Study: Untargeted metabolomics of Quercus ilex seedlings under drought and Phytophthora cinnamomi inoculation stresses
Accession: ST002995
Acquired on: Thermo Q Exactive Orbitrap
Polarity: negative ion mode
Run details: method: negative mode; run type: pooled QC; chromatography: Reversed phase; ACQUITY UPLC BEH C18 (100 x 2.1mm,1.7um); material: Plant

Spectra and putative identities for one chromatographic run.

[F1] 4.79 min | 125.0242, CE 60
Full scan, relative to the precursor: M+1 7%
strong (above 15% of base peak)	125.0244 [precursor]
weak (below 15%)	57.0344; 62.9641; 69.0347 [C4H5O-]; 77.0749; 78.9591; 79.0190 [C5H3O-]; 81.0344 [C5H5O-]; 83.0137 [C4H3O2-]; 96.9598; 97.0295 [C5H5O2-]
-> The ion is C6H5O3-. Likely class: Phenols. Estimated probability 1.00.

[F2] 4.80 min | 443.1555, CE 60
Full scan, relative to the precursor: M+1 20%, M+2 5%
strong (above 15% of base peak)	68.9958; 117.0347 [C8H5O-]; 145.0296 [C9H5O2-]; 163.0401 [C9H7O3-]
weak (below 15%)	59.0139 [C2H3O2-]; 71.0138 [C3H3O2-]; 112.9857; 119.0501 [C8H7O-]; 443.1578 [precursor]
-> Ion C20H27O11-, likely [M-H]- of C20H28O11; structure open. Likely class: Fatty Acyls. Estimated probability 0.98.

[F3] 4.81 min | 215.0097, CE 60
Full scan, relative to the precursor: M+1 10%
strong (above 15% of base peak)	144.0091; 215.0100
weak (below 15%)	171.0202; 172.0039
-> Ion C10H3N2O4-, likely [M-H]- of C10H4N2O4; structure open. Estimated probability 0.99.
Ranked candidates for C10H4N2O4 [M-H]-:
  pyrrolo[3,4-f]isoindole-1,3,5,7-tetrone, O=c1[nH]c(=O)c2cc3c(=O)[nH]c(=O)c3cc12 49%
  pyrrolo[3,4-e]isoindole-1,3,6,8-tetrone, O=c1[nH]c(=O)c2c1ccc1c(=O)[nH]c(=O)c12 11%
  3,5-diiminofuro[3,4-f][2]benzofuran-1,7-dione, N=c1oc(=O)c2cc3c(=O)oc(=N)c3cc12 4%
  something else 36%

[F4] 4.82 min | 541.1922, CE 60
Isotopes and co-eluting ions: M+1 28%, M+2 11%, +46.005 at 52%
strong (above 15% of base peak)	97.0295 [C5H5O2-]; 109.0294 [C6H5O2-]; 137.0245 [C7H5O3-]; 138.0323 [C7H6O3-•]; 146.0376 [C9H6O2-•]; 151.0401 [C8H7O3-]; 179.0714 [C10H11O3-]; 181.0508 [C9H9O4-]; 182.0587 [C9H10O4-•]; 183.0664 [C9H11O4-]
weak (below 15%)	78.9592; 96.9697; 107.0503 [C7H7O-]; 108.0217; 121.0300 [C7H5O2-]; 122.0373; 123.0453 [C7H7O2-]; 124.0170; 134.0377; 135.0454 [C8H7O2-]; 145.0296 [C9H5O2-]; 150.0326; 153.0562 [C8H9O3-]; 164.0482 [C9H8O3-•]; 195.0664 [C10H11O4-]; 237.0769 [C12H13O5-]; 313.0932 [C14H17O8-]; 344.1114 [C15H20O9-•]
-> The ion is C25H33O13-. Estimated probability 0.98.

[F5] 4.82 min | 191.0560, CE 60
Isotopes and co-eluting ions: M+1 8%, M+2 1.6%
strong (above 15% of base peak)	85.0296 [C4H5O2-]; 93.0346 [C6H5O-]; 191.0563 [precursor]
weak (below 15%)	59.0139 [C2H3O2- acetate or sugar cross-ring ion]; 67.0190 [C4H3O-]; 69.0347 [C4H5O-]; 71.0138 [C3H3O2-]; 73.0294 [C3H5O2-]; 81.0346 [C5H5O-]; 83.0504 [C5H7O-]; 87.0088 [C3H3O3-]; 102.9486; 109.0296 [C6H5O2-]; 111.0087; 111.0450 [C6H7O2-]; 127.0401 [C6H7O3-]
-> C7H12O6, seen as [M-H]-. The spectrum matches Quinic acid, O=C(O)C1(O)CC(O)C(O)C(O)C1 (MSI level 2). Stereochemistry is not determined. (Organooxygen compounds)

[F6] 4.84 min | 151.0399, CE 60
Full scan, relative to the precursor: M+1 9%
strong (above 15% of base peak)	122.0374 [C7H6O2-•]; 123.0452 [C7H7O2-]; 151.0401 [precursor]
weak (below 15%)	93.0345 [C6H5O-]; 95.0502 [C6H7O-]; 107.0501 [C7H7O-]; 108.0216; 136.0165
-> The ion is C8H7O3-. Estimated probability 1.00.

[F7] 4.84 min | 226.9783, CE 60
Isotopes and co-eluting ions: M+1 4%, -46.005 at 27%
strong (above 15% of base peak)	68.9958 [CF3-]; 78.9591; 112.9857 [C2F3O2-]
weak (below 15%)	136.9321; 164.9273; 180.9231
-> The ion is C4HF6O4-. Likely class: Carboxylic acids and derivatives. Estimated probability 0.98.

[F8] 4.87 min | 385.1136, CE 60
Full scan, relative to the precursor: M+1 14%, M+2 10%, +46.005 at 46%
strong (above 15% of base peak)	59.0139 [C2H3O2-]; 71.0139 [C3H3O2-]; 75.0087 [C2H3O3-]; 85.0296 [C4H5O2-]; 87.0087 [C3H3O3-]; 91.0553 [C7H7-]; 113.0243 [C5H5O3-]; 117.0345 [C8H5O-]; 249.0615 [C9H13O8-]; 267.0722 [C9H15O9-]
weak (below 15%)	72.9930 [C2HO3-]; 89.0339; 95.0139 [C5H3O2-]; 99.0090 [C4H3O3-]; 133.9561; 138.1104; 139.8491; 174.0166 [C6H6O6-•]; 176.1280; 285.9770
-> Ion C17H21O10-, likely [M-H]- of C17H22O10; structure open. Likely class: Organooxygen compounds. Estimated probability 0.98.
Ranked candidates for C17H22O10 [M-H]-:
  O=C(Cc1ccccc1)OCC(O)COC1OC(C(=O)O)C(O)C(O)C1O (in silico) 12%
  O=C(Cc1ccccc1)OCC(CO)OC1OC(C(=O)O)C(O)C(O)C1O (in silico) 3%
  something else 85%

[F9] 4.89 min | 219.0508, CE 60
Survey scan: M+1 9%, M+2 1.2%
strong (above 15% of base peak)	67.0188 [C4H3O-]; 93.0345 [C6H5O-]; 173.0460 [C7H9O5-]
weak (below 15%)	78.9592; 93.0965
-> The ion is C8H11O7-. Estimated probability 0.99.

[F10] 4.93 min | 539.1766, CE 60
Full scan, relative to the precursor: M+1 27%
strong (above 15% of base peak)	107.0503 [C7H7O-]; 135.0453 [C8H7O2-]; 181.0511 [C9H9O4-]
weak (below 15%)	59.0139 [C2H3O2-]; 68.9957; 73.0294 [C3H5O2-]; 91.0554 [C7H7-]; 93.0348 [C6H5O-]; 108.0217; 109.0297 [C6H5O2-]; 121.0293 [C7H5O2-]; 134.0374 [C8H6O2-•]; 137.0612 [C8H9O2-]; 145.0294 [C9H5O2-]; 146.0372 [C9H6O2-•]; 149.0609 [C9H9O2-]; 150.0326; 164.0479; 177.0567 [C10H9O3-]; 179.0716 [C10H11O3-]; 195.0668 [C10H11O4-]; 221.0460 [C11H9O5-]; 235.0621 [C12H11O5-]; 329.1026 [C18H17O6-]
-> Ion C25H31O13-, likely [M-H]- of C25H32O13; structure open. Estimated probability 0.94.

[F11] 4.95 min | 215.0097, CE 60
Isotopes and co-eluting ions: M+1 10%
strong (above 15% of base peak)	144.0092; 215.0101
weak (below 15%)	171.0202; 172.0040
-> Ion C10H3N2O4-, likely [M-H]- of C10H4N2O4; structure open. Estimated probability 0.99.
Ranked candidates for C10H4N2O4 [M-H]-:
  pyrrolo[3,4-f]isoindole-1,3,5,7-tetrone, O=c1[nH]c(=O)c2cc3c(=O)[nH]c(=O)c3cc12 49%
  pyrrolo[3,4-e]isoindole-1,3,6,8-tetrone, O=c1[nH]c(=O)c2c1ccc1c(=O)[nH]c(=O)c12 11%
  3,5-diiminofuro[3,4-f][2]benzofuran-1,7-dione, N=c1oc(=O)c2cc3c(=O)oc(=N)c3cc12 4%
  something else 36%

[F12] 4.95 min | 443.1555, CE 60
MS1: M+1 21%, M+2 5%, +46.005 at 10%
strong (above 15% of base peak)	117.0347 [C8H5O-]; 119.0502 [C8H7O-]; 145.0296 [C9H5O2-]; 163.0403 [C9H7O3-]
weak (below 15%)	59.0139 [C2H3O2-]; 68.9958; 71.0138 [C3H3O2-]; 443.1558 [precursor]
-> Ion C20H27O11-, likely [M-H]- of C20H28O11; structure open. Likely class: Fatty Acyls. Estimated probability 1.00.

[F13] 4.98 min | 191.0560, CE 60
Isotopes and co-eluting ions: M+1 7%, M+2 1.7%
strong (above 15% of base peak)	85.0296 [C4H5O2-]; 93.0346 [C6H5O-]; 191.0563 [precursor]
weak (below 15%)	59.0139 [C2H3O2- acetate or sugar cross-ring ion]; 67.0190 [C4H3O-]; 69.0346 [C4H5O-]; 71.0139 [C3H3O2-]; 73.0295 [C3H5O2-]; 81.0345 [C5H5O-]; 83.0504 [C5H7O-]; 87.0088 [C3H3O3-]; 99.0452 [C5H7O2-]; 109.0294 [C6H5O2-]; 111.0451 [C6H7O2-]; 119.0501; 127.0401 [C6H7O3-]; 171.0297
-> Neutral formula C7H12O6 ([M-H]-); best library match Quinic acid, SMILES O=C(O)C1(O)CC(O)C(O)C(O)C1. Class: Organooxygen compounds.

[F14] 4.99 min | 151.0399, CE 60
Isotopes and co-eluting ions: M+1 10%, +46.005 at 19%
strong (above 15% of base peak)	122.0374 [C7H6O2-•]; 123.0452 [C7H7O2-]; 151.0401 [precursor]
weak (below 15%)	93.0345 [C6H5O-]; 95.0503 [C6H7O-]; 105.0345 [C7H5O-]; 108.0217
-> The ion is C8H7O3-. Estimated probability 1.00.

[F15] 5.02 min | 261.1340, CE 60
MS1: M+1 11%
strong (above 15% of base peak)	59.0139 [C2H3O2-]; 143.1079 [C8H15O2-]; 219.1239 [C10H19O5-]
weak (below 15%)	57.0346 [C3H5O-]; 111.0814 [C7H11O-]; 125.0971 [C8H13O-]; 141.0924 [C8H13O2-]; 201.1131 [C10H17O4-]
-> Ion C12H21O6-, likely [M-H]- of C12H22O6; structure open. Estimated probability 0.98.

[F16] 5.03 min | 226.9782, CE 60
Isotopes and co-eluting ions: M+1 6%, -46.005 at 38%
strong (above 15% of base peak)	68.9958 [CF3-]; 78.9591; 112.9856 [C2F3O2-]
weak (below 15%)	136.9324; 164.9272; 180.9227
-> The ion is C4HF6O4-. Likely class: Carboxylic acids and derivatives. Estimated probability 0.98.

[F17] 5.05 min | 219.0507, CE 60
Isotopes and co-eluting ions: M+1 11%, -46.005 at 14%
strong (above 15% of base peak)	67.0189 [C4H3O-]; 71.0137 [C3H3O2-]; 93.0346 [C6H5O-]; 173.0458 [C7H9O5-]; 191.0570 [C7H11O6-]
weak (below 15%)	56.0124; 163.8425
-> The ion is C8H11O7-. Estimated probability 1.00.

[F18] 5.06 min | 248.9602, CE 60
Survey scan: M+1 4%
strong (above 15% of base peak)	60.9872; 68.9958 [CF3-]; 112.9857 [C2F3O2-]; 154.9740 [C2F4NaO2-]
weak (below 15%)	58.9916; 78.9591
-> The ion is C4F6NaO4-. This ion alone may not settle the call. Estimated probability 0.96.

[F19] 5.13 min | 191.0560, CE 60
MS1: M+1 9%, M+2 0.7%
strong (above 15% of base peak)	85.0296 [C4H5O2-]; 93.0346 [C6H5O-]; 191.0564 [precursor]
weak (below 15%)	59.0139 [C2H3O2- acetate or sugar cross-ring ion]; 67.0189 [C4H3O-]; 69.0346 [C4H5O-]; 71.0140 [C3H3O2-]; 73.0294 [C3H5O2-]; 81.0346 [C5H5O-]; 83.0503 [C5H7O-]; 87.0089 [C3H3O3-]; 99.0452 [C5H7O2-]; 109.0295 [C6H5O2-]; 111.0454 [C6H7O2-]; 127.0403 [C6H7O3-]
-> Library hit: Quinic acid; C7H12O6; [M-H]-; O=C(O)C1(O)CC(O)C(O)C(O)C1. Regioisomers cannot be ruled out by MS2. Belongs to Organooxygen compounds.

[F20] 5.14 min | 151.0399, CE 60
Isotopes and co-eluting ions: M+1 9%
strong (above 15% of base peak)	122.0374 [C7H6O2-•]; 123.0452 [C7H7O2-]; 151.0401 [precursor]
weak (below 15%)	95.0501 [C6H7O-]; 105.0347 [C7H5O-]; 108.0217
-> The ion is C8H7O3-. Estimated probability 1.00.

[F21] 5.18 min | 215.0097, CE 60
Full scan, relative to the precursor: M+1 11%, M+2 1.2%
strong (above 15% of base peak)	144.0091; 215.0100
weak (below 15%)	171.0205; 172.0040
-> Ion C10H3N2O4-, likely [M-H]- of C10H4N2O4; structure open. Estimated probability 0.99.
Ranked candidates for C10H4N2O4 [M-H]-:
  pyrrolo[3,4-f]isoindole-1,3,5,7-tetrone, O=c1[nH]c(=O)c2cc3c(=O)[nH]c(=O)c3cc12 49%
  pyrrolo[3,4-e]isoindole-1,3,6,8-tetrone, O=c1[nH]c(=O)c2c1ccc1c(=O)[nH]c(=O)c12 11%
  3,5-diiminofuro[3,4-f][2]benzofuran-1,7-dione, N=c1oc(=O)c2cc3c(=O)oc(=N)c3cc12 4%
  something else 36%

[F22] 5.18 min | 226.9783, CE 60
strong (above 15% of base peak)	68.9958 [CF3-]; 78.9591; 112.9857 [C2F3O2-]
weak (below 15%)	130.9837; 136.9322; 143.0503; 164.9274; 185.0610
-> The ion is C4HF6O4-. Likely class: Carboxylic acids and derivatives. Estimated probability 0.98.
